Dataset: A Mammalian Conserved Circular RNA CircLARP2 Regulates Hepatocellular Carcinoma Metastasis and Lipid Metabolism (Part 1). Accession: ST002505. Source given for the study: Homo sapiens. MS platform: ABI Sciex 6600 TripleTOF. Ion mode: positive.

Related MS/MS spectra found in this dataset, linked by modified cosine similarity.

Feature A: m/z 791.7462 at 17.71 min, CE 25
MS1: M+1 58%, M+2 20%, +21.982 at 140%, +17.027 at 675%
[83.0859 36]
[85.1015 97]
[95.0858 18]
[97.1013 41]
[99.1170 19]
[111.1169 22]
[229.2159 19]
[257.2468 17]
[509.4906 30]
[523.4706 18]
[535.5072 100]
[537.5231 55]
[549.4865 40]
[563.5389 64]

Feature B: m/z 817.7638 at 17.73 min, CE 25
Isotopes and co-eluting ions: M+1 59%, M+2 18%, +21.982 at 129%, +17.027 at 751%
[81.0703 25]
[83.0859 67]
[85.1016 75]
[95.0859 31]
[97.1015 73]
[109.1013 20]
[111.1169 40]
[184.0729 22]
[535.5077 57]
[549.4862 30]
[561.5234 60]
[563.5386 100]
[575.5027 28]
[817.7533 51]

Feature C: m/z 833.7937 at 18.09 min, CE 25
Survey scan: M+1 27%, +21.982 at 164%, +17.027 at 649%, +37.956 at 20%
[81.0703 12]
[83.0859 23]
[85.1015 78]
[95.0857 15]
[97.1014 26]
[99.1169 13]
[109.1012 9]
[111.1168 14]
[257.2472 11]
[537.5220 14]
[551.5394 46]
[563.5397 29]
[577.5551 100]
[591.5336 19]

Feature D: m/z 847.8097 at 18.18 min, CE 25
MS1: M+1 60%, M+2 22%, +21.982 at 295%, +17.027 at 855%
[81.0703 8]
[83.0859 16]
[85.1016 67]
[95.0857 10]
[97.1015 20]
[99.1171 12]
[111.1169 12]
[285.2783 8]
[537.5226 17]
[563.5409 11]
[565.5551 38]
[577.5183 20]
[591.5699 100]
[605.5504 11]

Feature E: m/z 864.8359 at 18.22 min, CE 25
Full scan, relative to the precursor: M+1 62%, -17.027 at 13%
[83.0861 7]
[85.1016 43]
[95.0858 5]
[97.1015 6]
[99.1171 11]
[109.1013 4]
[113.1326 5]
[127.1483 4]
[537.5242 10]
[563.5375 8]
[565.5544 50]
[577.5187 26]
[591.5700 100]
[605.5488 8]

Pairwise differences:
E = D +H3N (17.0262)
D = C +CH2 (14.0160)
D = A +C4H8 (56.0635)
D = B +C2H6 (30.0459)

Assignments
D: Best ion formula, uncertain: C55H107O5+.
E: Likely formula C55H106O5 ([M+NH4]+, ion C55H110NO5+). Class: Glycerolipids.
C: Peaks explained: 577.5551 C38H73O3+, 85.1015 C6H13+. Best ion formula, uncertain: C54H105O5+.
A: Likely formula C51H98O5 ([M+H]+, ion C51H99O5+). Class: Glycerolipids.
B: Best ion formula, uncertain: C53H101O5+.
